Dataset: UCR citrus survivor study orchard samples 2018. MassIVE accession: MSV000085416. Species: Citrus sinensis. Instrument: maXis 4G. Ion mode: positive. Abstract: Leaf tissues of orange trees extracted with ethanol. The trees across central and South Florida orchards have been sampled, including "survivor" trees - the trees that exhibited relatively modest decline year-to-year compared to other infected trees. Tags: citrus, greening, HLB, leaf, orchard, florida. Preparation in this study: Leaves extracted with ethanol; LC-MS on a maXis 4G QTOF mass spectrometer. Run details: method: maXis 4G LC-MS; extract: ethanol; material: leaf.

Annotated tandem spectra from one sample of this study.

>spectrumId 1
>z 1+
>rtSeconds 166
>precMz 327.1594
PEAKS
81.0694/3 (C6H9+)
125.0217/3
128.0652/2
129.0691/3 (C10H9+)
133.1003/3 (C10H13+)
137.0591/3 (C8H9O2+)
153.0700/2 (C12H9+)
155.0817/5
183.0821/4
187.1570/2
196.0855/2
203.0339/4 (C11H7O4+)
211.0741/8
213.0537/3
213.0964/2
215.0452/2
217.0501/6 (C12H9O4+)
225.0892/2
227.0688/4
229.0471/6
230.0496/2
239.0709/31 (C15H11O3+ loss of C5H12O)
240.0755/4
241.0494/8 (C14H9O4+ loss of C6H14)
243.0665/2 (C14H11O4+ loss of C6H12)
253.0851/6 (C16H13O3+ loss of C4H10O)
255.0636/11
256.0723/2
257.1146/3
259.0973/7 (C15H15O4+ loss of C5H8)
260.0988/3
271.0976/26 (C16H15O4+ loss of C4H8)
272.0971/3
285.1133/10 (C17H17O4+ loss of C3H6)
297.1111/13 (C18H17O4+ loss of C2H6)
327.1610/100 (C20H23O4+ precursor)
Interpretation: C20H23O4+; most likely C20H22O4 as [M+H]+. No structure assigned. Confidence 0.96.
Possible structures for C20H22O4 [M+H]+ (probability): Dentatin, C=CC(C)(C)c1c2c(c(OC)c3ccc(=O)oc13)C=CC(C)(C)O2, p=0.29; C=CC(C)(C)c1c(OC)c2c(c3ccc(=O)oc13)OC(C)(C)C=C2, p=0.17; not listed, p=0.54

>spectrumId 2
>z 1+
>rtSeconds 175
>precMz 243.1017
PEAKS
81.0685/3
115.0535/4 (C9H7+)
128.0632/4
131.0489/39 (C9H7O+)
132.0531/6
133.0634/3
147.0415/3
155.0873/4
159.0447/16 (C10H7O2+ loss of C5H8O)
161.0571/3
172.0860/3
173.0582/10
174.0630/3
175.0386/11 (C10H7O3+ loss of C5H8)
177.0560/3
185.0581/5
187.0376/11
189.0073/3
189.0548/78 (C11H9O3+ loss of C4H6)
190.0603/5
201.0556/16 (C12H9O3+ loss of C3H6)
211.0719/3
213.0563/5
213.0903/2
215.0748/2
215.1092/3
229.0856/4 (C14H13O3+ loss of CH2)
243.1027/100 (C15H15O3+ precursor)
Interpretation: The ion is C15H15O3+. Confidence 1.00.

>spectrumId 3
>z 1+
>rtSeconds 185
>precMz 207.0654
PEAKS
91.0525/4
119.0492/31 (C8H7O+ loss of C3H4O3)
132.0221/3
136.0515/3
146.0344/3
147.0444/34 (C9H7O2+ loss of C2H4O2)
149.0232/9 (C8H5O3+ loss of C3H6O)
149.0942/3
157.0355/4
165.1257/4
174.0311/2
175.0392/73 (C10H7O3+ loss of CH4O)
176.0437/8
177.0471/3
179.0708/9 (C10H11O3+ loss of CO)
189.1311/3
192.0406/3
207.0659/100 (C11H11O4+ precursor)
Interpretation: The ion is C11H11O4+. Class: Cinnamic acids and derivatives. Possibly formed in the source. Confidence 1.00.

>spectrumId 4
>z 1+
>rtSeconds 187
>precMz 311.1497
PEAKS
81.0327/5 (C5H5O+)
93.0707/18 (C7H9+)
97.0281/5 (C5H5O2+)
99.0407/3
109.0322/4
121.1017/26 (C9H13+)
131.0855/5 (C10H11+)
145.0506/3
149.0964/100 (C10H13O+)
150.0989/8
167.1068/15 (C10H15O2+)
293.1420/16
294.1434/4
Interpretation: The ion is C16H23O6+. Confidence 1.00.
Possible structures for C16H26O8 [M+H-2H2O]+ (probability): CC(C)(O)C1CC=C(C(=O)OCC(O)C(O)C(O)C(O)C=O)CC1, p=0.09; Eucalmaidin a, CC(C)(O)C1CC=C(C(=O)OCC2OC(O)C(O)C(O)C2O)CC1, p=0.05; not listed, p=0.86

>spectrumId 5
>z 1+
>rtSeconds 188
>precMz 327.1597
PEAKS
107.0873/3
121.1038/3
137.0551/2
149.0989/3
151.0388/3 (C8H7O3+)
163.0402/3
163.0781/3
167.1087/3
177.0545/2 (C10H9O3+)
183.0909/3
185.0600/3 (C12H9O2+)
211.1061/2
213.0539/3 (C13H9O3+)
215.0367/3
215.0689/3
217.0478/4
225.0612/2
227.0701/4 (C14H11O3+)
239.0713/21 (C15H11O3+ loss of C5H12O)
240.0750/6
241.0505/8 (C14H9O4+ loss of C6H14)
241.0856/4 (C15H13O3+ loss of C5H10O)
243.1026/2 (C15H15O3+ loss of C5H8O)
251.0716/2
253.0862/4 (C16H13O3+ loss of C4H10O)
255.0652/6 (C15H11O4+ loss of C5H12)
256.0694/3
257.0770/3
259.0943/7
266.0955/2
271.0980/25 (C16H15O4+ loss of C4H8)
272.0931/3
285.1121/16 (C17H17O4+ loss of C3H6)
297.1143/16
298.1158/5
327.1606/100 (C20H23O4+ precursor)
Interpretation: C20H23O4+; most likely C20H22O4 as [M+H]+. No structure assigned. Confidence 0.94.
Possible structures for C20H22O4 [M+H]+ (probability): Dentatin, C=CC(C)(C)c1c2c(c(OC)c3ccc(=O)oc13)C=CC(C)(C)O2, p=0.29; C=CC(C)(C)c1c(OC)c2c(c3ccc(=O)oc13)OC(C)(C)C=C2, p=0.17; not listed, p=0.54

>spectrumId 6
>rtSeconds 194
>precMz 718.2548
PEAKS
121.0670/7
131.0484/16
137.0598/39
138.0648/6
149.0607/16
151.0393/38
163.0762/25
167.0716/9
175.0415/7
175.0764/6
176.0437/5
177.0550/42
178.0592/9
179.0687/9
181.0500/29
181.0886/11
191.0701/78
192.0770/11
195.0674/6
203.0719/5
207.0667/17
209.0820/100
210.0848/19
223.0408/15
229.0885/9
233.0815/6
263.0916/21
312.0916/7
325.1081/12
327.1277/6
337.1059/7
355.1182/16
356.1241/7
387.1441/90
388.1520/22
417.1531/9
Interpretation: Unassigned.

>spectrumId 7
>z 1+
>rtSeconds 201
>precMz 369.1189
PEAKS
119.0498/6 (C8H7O+)
121.0272/5
147.0443/8 (C9H7O2+)
175.0400/21 (C10H7O3+)
205.0852/3
207.0657/100 (C11H11O4+)
208.0690/9
225.0744/3
351.1073/21 (C17H19O8+ loss of H2O)
352.1141/4
369.1169/18 (C17H21O9+ precursor)
Interpretation: The ion is C17H21O9+. Class: Cinnamic acids and derivatives. Confidence 1.00.

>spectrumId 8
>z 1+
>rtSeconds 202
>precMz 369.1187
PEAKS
81.0340/3
109.0274/4
119.0497/4 (C8H7O+)
147.0444/15 (C9H7O2+)
175.0392/30 (C10H7O3+)
176.0509/4
207.0660/100 (C11H11O4+)
208.0673/7
309.1014/3
351.1084/20 (C17H19O8+ loss of H2O)
352.1183/5
369.1176/16 (C17H21O9+ precursor)
Interpretation: The ion is C17H21O9+. Class: Cinnamic acids and derivatives. Confidence 1.00.

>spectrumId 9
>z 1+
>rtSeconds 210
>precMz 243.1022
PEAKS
117.0717/6
126.0464/3
128.0627/6
129.0703/7 (C10H9+)
131.0496/40 (C9H7O+)
143.0480/5
145.0648/8 (C10H9O+ loss of C5H6O2)
158.0382/3
159.0451/10 (C10H7O2+ loss of C5H8O)
160.0489/3
161.0644/2
173.0591/7 (C11H9O2+ loss of C4H6O)
175.0399/18 (C10H7O3+ loss of C5H8)
177.0605/6
183.0810/5 (C13H11O+ loss of C2H4O2)
185.0633/3
187.0372/16
187.0747/2
188.0467/2
188.0741/2
189.0552/64 (C11H9O3+ loss of C4H6)
190.0604/11
197.0607/4 (C13H9O2+ loss of C2H6O)
198.0725/2
199.0494/3
199.0763/3 (C13H11O2+ loss of C2H4O)
201.0541/16 (C12H9O3+ loss of C3H6)
202.0540/3
203.0696/3 (C12H11O3+ loss of C3H4)
211.0737/8
213.0558/3 (C13H9O3+ loss of C2H6)
213.0891/3
214.0567/3
215.0720/5
229.0847/4
243.1015/100 (C15H15O3+ precursor)
Interpretation: The ion is C15H15O3+. Confidence 1.00.

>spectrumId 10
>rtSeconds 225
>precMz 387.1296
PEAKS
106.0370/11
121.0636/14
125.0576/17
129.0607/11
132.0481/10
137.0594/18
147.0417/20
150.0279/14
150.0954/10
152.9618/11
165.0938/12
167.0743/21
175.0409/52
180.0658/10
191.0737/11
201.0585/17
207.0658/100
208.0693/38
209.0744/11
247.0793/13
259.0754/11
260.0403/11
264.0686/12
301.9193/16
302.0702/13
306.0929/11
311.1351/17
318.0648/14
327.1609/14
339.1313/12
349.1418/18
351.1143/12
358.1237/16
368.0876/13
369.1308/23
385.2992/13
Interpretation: Unassigned.

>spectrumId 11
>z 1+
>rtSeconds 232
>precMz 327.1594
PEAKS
128.0650/2
155.0867/5
165.0680/3
183.0780/5
185.0634/4
194.0701/3
201.0529/3
202.1095/2
205.0668/3
211.0761/5 (C14H11O2+)
213.0589/4
217.0509/4
223.0834/3
225.0923/5
227.0728/5
229.0513/6
235.0759/2
239.0707/26 (C15H11O3+ loss of C5H12O)
240.0697/3
241.0501/8 (C14H9O4+ loss of C6H14)
241.0854/5 (C15H13O3+ loss of C5H10O)
243.0610/2
253.0900/3
253.1262/2
255.0648/8 (C15H11O4+ loss of C5H12)
259.0940/7
269.1222/4
271.0961/22 (C16H15O4+ loss of C4H8)
279.1039/3
285.1122/17 (C17H17O4+ loss of C3H6)
286.1172/3
287.1102/4
297.1111/22 (C18H17O4+ loss of C2H6)
308.1012/3
325.1077/3
327.1599/100 (C20H23O4+ precursor)
Interpretation: C20H23O4+; most likely C20H22O4 as [M+H]+. No structure assigned. Confidence 0.96.
Possible structures for C20H22O4 [M+H]+ (probability): Dentatin, C=CC(C)(C)c1c2c(c(OC)c3ccc(=O)oc13)C=CC(C)(C)O2, p=0.29; C=CC(C)(C)c1c(OC)c2c(c3ccc(=O)oc13)OC(C)(C)C=C2, p=0.17; not listed, p=0.54

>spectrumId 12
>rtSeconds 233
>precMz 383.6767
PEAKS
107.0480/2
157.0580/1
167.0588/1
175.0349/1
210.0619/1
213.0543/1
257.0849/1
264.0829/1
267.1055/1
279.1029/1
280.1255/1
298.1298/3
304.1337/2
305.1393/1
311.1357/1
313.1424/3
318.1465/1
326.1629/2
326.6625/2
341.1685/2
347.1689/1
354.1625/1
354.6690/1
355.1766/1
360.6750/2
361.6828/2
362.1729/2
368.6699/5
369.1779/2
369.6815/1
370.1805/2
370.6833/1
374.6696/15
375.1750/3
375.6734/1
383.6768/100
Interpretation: Unknown.

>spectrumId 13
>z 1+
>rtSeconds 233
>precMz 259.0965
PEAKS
128.0676/1
149.0586/1
161.0618/1
171.0784/1
173.0593/1
177.0519/2
187.0400/1
189.0541/8 (C11H9O3+ loss of C4H6O)
199.0740/1
201.0541/4 (C12H9O3+ loss of C3H6O)
202.0232/2
202.0539/1
202.0862/1
203.0320/2
203.0692/2
205.0490/8 (C11H9O4+ loss of C4H6)
213.0558/4
215.0723/1
216.0417/2
217.0490/6 (C12H9O4+ loss of C3H6)
217.0850/2
226.0602/1
227.0694/12 (C14H11O3+ loss of CH4O)
228.0753/1
229.0491/32 (C13H9O4+ loss of C2H6)
229.0838/1
230.0524/2
231.0618/2
231.0987/1
243.0634/2
243.1013/2
244.0715/6
245.0776/2
259.0967/100 (C15H15O4+ precursor)
Interpretation: C15H15O4+; most likely C15H14O4 as [M+H]+. No structure assigned. Confidence 0.90.
Possible structures for C15H14O4 [M+H]+ (probability): Xanthoxyletin, COc1c2c(cc3oc(=O)ccc13)OC(C)(C)C=C2, p=0.24; 5-Methoxyseselin, COc1cc2c(c3oc(=O)ccc13)C=CC(C)(C)O2, p=0.07; not listed, p=0.69

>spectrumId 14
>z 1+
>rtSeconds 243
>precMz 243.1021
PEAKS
115.0544/4 (C9H7+)
131.0491/33 (C9H7O+)
145.0657/11 (C10H9O+ loss of C5H6O2)
147.0421/4
153.0687/5
155.0592/6
159.0438/15 (C10H7O2+ loss of C5H8O)
160.0844/3
171.0455/4
173.0570/14
175.0433/6
177.0576/5
185.0597/8 (C12H9O2+ loss of C3H6O)
187.0381/13 (C11H7O3+ loss of C4H8)
189.0548/92 (C11H9O3+ loss of C4H6)
190.0601/10
199.0337/3
200.0840/4
201.0537/26
202.0675/3
203.0691/3
211.0760/4 (C14H11O2+ loss of CH4O)
213.0546/8 (C13H9O3+ loss of C2H6)
229.0861/5 (C14H13O3+ loss of CH2)
243.1011/100 (C15H15O3+ precursor)
Interpretation: The ion is C15H15O3+. Confidence 1.00.

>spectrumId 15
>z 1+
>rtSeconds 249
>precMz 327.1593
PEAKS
132.0483/4
155.0845/3
169.1032/3
197.0952/3 (C14H13O+)
201.0517/3
201.1007/6
203.0342/5 (C11H7O4+)
211.0758/5 (C14H11O2+)
212.0842/4 (C14H12O2+•)
213.0553/6 (C13H9O3+)
217.0497/5 (C12H9O4+)
225.0903/4 (C15H13O2+)
227.0736/6
228.0758/3
229.0509/4
239.0701/31 (C15H11O3+ loss of C5H12O)
241.0508/12 (C14H9O4+ loss of C6H14)
253.0812/10
255.0667/7
259.0969/13 (C15H15O4+ loss of C5H8)
268.0704/3
270.0908/4
271.0614/3
271.0958/29 (C16H15O4+ loss of C4H8)
272.0985/4
273.1093/3
281.1134/5
285.0759/3
285.1122/20 (C17H17O4+ loss of C3H6)
295.1354/3
297.1123/20 (C18H17O4+ loss of C2H6)
298.1169/6
299.0479/5
316.0581/3
325.1285/3
327.1589/100 (C20H23O4+ precursor)
Interpretation: C20H23O4+; most likely C20H22O4 as [M+H]+. No structure assigned. Confidence 0.96.
Possible structures for C20H22O4 [M+H]+ (probability): Dentatin, C=CC(C)(C)c1c2c(c(OC)c3ccc(=O)oc13)C=CC(C)(C)O2, p=0.29; C=CC(C)(C)c1c(OC)c2c(c3ccc(=O)oc13)OC(C)(C)C=C2, p=0.17; not listed, p=0.54

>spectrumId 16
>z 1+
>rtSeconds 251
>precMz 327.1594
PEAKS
152.0614/3
155.0850/3 (C12H11+)
157.0662/4
168.0133/3
183.0820/2
185.0574/4
191.0378/3
199.0782/4
203.0310/4
211.0755/4 (C14H11O2+)
213.0532/8
226.0999/5 (C15H14O2+•)
227.0647/4
238.1018/2
239.0701/19 (C15H11O3+ loss of C5H12O)
240.0848/4
241.0464/8
241.0869/4 (C15H13O3+ loss of C5H10O)
245.0438/4
253.0893/3
254.0887/3
255.0658/8 (C15H11O4+ loss of C5H12)
256.0833/3
259.1016/11
269.0796/4
270.1166/3
271.0971/17 (C16H15O4+ loss of C4H8)
273.0366/5
273.1129/2 (C16H17O4+ loss of C4H6)
285.1121/13 (C17H17O4+ loss of C3H6)
295.1342/2 (C19H19O3+ loss of CH4O)
297.1136/26 (C18H17O4+ loss of C2H6)
298.1120/3
301.0312/6
316.0580/11
327.1606/100 (C20H23O4+ precursor)
Interpretation: C20H23O4+; most likely C20H22O4 as [M+H]+. No structure assigned. Confidence 0.93.
Possible structures for C20H22O4 [M+H]+ (probability): Dentatin, C=CC(C)(C)c1c2c(c(OC)c3ccc(=O)oc13)C=CC(C)(C)O2, p=0.19; C=CC(C)(C)c1c(OC)c2c(c3ccc(=O)oc13)OC(C)(C)C=C2, p=0.14; not listed, p=0.67

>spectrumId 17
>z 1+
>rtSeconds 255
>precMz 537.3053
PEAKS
119.0842/11
121.1023/16
131.0851/8 (C10H11+)
145.1017/27 (C11H13+)
147.1177/14 (C11H15+)
155.0782/8
157.1034/10
159.1174/14 (C12H15+)
161.1315/12
173.1311/14
183.1179/8 (C14H15+)
185.1316/12 (C14H17+)
187.1484/29 (C14H19+)
189.1274/12 (C13H17O+)
199.1475/9 (C15H19+)
205.1255/8
223.1460/8
239.1830/10
259.0989/10
281.0781/35
289.1567/11
299.0908/9
313.1809/14 (C20H25O3+)
355.2260/28 (C23H31O3+)
356.2290/13
373.2424/15
375.2138/12
399.2502/10
417.2656/49 (C25H37O5+)
418.2661/13
441.2568/8
459.2699/25
477.2859/100 (C27H41O7+ loss of C2H4O2)
478.2909/36
479.2891/9
537.2974/13
Interpretation: C29H45O9+; most likely C29H44O9 as [M+H]+. No structure assigned. Confidence 0.92.

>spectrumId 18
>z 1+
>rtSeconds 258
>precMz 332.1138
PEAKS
137.0591/4 (C8H9O2+)
167.0730/5
214.0480/5
217.0394/2
228.0646/5 (C13H10NO3+)
242.0458/9 (C13H8NO4+ loss of C4H10O2)
245.0443/4 (C13H9O5+ loss of C4H9NO)
246.0756/3 (C13H12NO4+ loss of C4H6O2)
256.0609/6 (C14H10NO4+ loss of C3H8O2)
259.0474/6
260.0549/15 (C13H10NO5+ loss of C4H8O)
261.0530/2
271.0468/3
274.0714/8 (C14H12NO5+ loss of C3H6O)
287.0461/3
288.0511/2
299.0793/3
302.0665/23 (C15H12NO6+ loss of C2H6)
315.0753/2
316.0559/11
317.0899/61 (C16H15NO6+•)
318.0936/10
332.1144/100 (C17H18NO6+ precursor)
Interpretation: C17H18NO6+; most likely C17H17NO6 as [M+H]+. No structure assigned. Confidence 0.97.
